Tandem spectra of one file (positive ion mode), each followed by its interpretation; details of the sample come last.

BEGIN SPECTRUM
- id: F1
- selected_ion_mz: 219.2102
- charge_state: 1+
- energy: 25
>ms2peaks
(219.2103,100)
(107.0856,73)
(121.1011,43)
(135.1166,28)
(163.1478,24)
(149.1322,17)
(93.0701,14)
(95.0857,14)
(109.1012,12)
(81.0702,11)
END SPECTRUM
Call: Assigned ions: 121.1011 C9H13+, 107.0856 C8H11+. Composition C16H27+; not identified further. It comes off at 1119 s.

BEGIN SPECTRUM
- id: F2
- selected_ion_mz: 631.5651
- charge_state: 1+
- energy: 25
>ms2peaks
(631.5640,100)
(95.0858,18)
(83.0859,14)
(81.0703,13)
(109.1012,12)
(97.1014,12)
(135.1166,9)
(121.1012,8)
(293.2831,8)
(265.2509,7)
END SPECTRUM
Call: Fragments: 95.0858 C7H11+, 83.0859 C6H11+. Composition C41H75O4+; not identified further. Likely class: Glycerolipids. It comes off at 1119 s.

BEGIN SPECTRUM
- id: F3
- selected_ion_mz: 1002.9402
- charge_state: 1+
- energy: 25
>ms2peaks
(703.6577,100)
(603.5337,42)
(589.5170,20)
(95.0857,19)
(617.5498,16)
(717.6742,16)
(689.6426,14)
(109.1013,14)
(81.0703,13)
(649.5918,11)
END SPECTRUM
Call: triacylglycerol; TG 61:2; C64H120O6; [M+NH4]+. It comes off at 1121 s.

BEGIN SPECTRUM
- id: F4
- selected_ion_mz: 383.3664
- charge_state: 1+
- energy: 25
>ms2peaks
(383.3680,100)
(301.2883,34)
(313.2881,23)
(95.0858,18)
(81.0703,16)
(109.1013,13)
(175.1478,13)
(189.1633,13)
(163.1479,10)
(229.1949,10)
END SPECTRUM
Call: Main product ions: 301.2883 C22H37+, 109.1013 C8H13+, 95.0858 C7H11+, 81.0703 C6H9+. Composition C28H47+; not identified further. It comes off at 1121 s.

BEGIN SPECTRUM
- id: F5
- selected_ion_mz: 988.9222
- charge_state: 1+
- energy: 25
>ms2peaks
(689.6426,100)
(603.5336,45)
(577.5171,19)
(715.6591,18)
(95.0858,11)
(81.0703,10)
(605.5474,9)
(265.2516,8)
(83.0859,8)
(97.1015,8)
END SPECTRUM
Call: Fragment formulas: 715.6591 C47H87O4+, 689.6426 C45H85O4+, 603.5336 C39H71O4+, 95.0858 C7H11+, 83.0859 C6H11+, 81.0703 C6H9+. triacylglycerol; TG 60:2; C63H118O6; [M+NH4]+. It comes off at 1121 s.

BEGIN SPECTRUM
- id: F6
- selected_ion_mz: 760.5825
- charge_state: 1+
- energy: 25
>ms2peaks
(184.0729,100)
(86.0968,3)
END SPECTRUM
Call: Lipid: PC 34:1 (C42H82NO8P, [M+H]+). It comes off at 1121 s.

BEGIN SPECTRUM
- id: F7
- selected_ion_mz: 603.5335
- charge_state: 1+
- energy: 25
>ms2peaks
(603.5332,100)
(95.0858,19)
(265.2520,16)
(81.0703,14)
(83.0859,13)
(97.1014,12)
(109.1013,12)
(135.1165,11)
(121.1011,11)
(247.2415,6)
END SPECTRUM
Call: Fragment formulas: 265.2520 C18H33O+, 95.0858 C7H11+, 83.0859 C6H11+, 81.0703 C6H9+. Composition C39H71O4+; not identified further. Likely class: Glycerolipids. It comes off at 1121 s.

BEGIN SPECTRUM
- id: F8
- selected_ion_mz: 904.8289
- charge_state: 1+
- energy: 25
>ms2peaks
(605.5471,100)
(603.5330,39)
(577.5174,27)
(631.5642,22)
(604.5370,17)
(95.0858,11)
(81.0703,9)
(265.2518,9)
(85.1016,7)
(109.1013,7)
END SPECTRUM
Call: Fragments: 95.0858 C7H11+, 81.0703 C6H9+. Level 3: TG 54:2 | C57H106O6 | [M+NH4]+. It comes off at 1122 s.

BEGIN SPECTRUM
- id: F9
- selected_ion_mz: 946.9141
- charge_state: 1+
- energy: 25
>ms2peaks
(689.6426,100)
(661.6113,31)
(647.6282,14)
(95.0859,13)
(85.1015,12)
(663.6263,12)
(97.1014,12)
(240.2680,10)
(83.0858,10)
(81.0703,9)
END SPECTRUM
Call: Composition C61H120NO5+; not identified further. This ion alone may not settle the call. It comes off at 1123 s.

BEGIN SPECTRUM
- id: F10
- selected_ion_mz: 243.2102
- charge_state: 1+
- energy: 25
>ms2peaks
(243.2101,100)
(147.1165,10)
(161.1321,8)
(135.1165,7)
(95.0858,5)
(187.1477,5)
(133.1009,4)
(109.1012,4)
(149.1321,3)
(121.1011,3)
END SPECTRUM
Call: Peaks explained: 187.1477 C14H19+, 161.1321 C12H17+, 147.1165 C11H15+, 135.1165 C10H15+, 133.1009 C10H13+, 95.0858 C7H11+. Composition C18H27+; not identified further. It comes off at 1123 s.

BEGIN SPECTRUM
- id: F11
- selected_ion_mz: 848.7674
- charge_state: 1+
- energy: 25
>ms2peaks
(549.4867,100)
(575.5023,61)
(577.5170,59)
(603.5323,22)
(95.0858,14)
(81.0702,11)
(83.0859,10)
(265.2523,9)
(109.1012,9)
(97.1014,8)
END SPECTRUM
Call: Main product ions: 575.5023 C37H67O4+, 549.4867 C35H65O4+, 265.2523 C18H33O+, 95.0858 C7H11+, 83.0859 C6H11+, 81.0702 C6H9+. triacylglycerol; TG 50:2; C53H98O6; [M+NH4]+. It comes off at 1124 s.

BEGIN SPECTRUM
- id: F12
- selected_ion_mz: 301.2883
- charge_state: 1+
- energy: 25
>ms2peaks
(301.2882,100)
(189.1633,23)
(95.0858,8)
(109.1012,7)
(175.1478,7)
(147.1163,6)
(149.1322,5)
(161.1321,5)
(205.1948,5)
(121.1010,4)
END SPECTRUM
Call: Composition C22H37+; not identified further. It comes off at 1124 s.

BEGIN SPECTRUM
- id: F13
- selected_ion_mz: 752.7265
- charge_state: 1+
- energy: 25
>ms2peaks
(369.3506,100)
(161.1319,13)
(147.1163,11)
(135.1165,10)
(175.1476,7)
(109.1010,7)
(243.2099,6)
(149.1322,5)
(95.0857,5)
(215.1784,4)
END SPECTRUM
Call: Fragments: 175.1476 C13H19+, 161.1319 C12H17+, 149.1322 C11H17+, 147.1163 C11H15+, 135.1165 C10H15+, 109.1010 C8H13+. cholesteryl ester; CE 24:1; C51H90O2; [M+NH4]+. It comes off at 1124 s.

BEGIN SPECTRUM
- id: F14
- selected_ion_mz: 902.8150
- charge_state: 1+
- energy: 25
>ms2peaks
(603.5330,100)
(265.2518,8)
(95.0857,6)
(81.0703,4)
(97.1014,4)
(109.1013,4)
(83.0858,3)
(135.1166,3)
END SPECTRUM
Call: Peaks explained: 95.0857 C7H11+, 81.0703 C6H9+. [M+NH4]+ of TG 54:3, C57H104O6 (rule-based lipid annotation). It comes off at 1124 s.

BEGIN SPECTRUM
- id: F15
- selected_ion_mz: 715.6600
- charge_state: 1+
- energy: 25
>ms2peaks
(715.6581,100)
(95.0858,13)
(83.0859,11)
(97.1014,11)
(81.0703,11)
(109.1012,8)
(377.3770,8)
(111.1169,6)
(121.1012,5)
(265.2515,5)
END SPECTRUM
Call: Assigned ions: 95.0858 C7H11+, 83.0859 C6H11+. Ion C47H87O4+, likely [M+H-H2O]+ of C47H88O5; structure open. It comes off at 1125 s.

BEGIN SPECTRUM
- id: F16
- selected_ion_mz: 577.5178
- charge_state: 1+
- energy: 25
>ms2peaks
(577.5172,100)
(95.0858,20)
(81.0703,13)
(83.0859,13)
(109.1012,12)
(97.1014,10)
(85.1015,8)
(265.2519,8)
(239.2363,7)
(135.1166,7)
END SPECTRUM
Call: Fragments: 109.1012 C8H13+, 95.0858 C7H11+, 83.0859 C6H11+, 81.0703 C6H9+. Composition C37H69O4+; not identified further. Likely class: Glycerolipids. It comes off at 1125 s.

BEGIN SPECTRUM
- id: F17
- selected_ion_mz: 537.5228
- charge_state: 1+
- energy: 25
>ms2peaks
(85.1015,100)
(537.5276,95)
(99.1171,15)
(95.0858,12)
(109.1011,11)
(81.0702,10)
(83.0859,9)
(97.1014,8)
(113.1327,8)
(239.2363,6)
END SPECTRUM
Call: Fragments: 99.1171 C7H15+, 95.0858 C7H11+, 85.1015 C6H13+. Precursor ion composition C35H69O3+; no structure assigned. It comes off at 1126 s.

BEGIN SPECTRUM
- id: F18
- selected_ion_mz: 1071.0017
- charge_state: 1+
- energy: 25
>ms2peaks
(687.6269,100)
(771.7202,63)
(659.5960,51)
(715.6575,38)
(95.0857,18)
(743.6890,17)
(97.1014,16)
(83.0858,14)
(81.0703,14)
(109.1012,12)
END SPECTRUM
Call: Fragments: 687.6269 C45H83O4+, 659.5960 C43H79O4+, 95.0857 C7H11+. Ion C69H132NO6+, likely [M+NH4]+ of C69H128O6; structure open. Likely class: Glycerolipids. It comes off at 1126 s.

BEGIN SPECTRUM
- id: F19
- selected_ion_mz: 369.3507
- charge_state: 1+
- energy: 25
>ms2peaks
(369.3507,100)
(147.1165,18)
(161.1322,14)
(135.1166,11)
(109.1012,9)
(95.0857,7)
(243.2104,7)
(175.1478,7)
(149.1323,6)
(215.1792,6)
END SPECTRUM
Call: Peaks explained: 243.2104 C18H27+, 161.1322 C12H17+, 147.1165 C11H15+, 135.1166 C10H15+, 109.1012 C8H13+, 95.0857 C7H11+. Composition C27H45+; not identified further. It comes off at 1126 s.

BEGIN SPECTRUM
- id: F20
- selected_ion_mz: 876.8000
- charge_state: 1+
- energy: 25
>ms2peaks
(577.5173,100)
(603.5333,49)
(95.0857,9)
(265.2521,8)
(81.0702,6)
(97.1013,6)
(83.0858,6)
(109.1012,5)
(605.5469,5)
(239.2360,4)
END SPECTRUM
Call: triacylglycerol; TG 52:2; C55H102O6; [M+NH4]+. It comes off at 1126 s.

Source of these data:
Species: Homo sapiens
MS platform: ABI Sciex 6600 TripleTOF
Material: Cultured cells
Genotype: wild type
Strain: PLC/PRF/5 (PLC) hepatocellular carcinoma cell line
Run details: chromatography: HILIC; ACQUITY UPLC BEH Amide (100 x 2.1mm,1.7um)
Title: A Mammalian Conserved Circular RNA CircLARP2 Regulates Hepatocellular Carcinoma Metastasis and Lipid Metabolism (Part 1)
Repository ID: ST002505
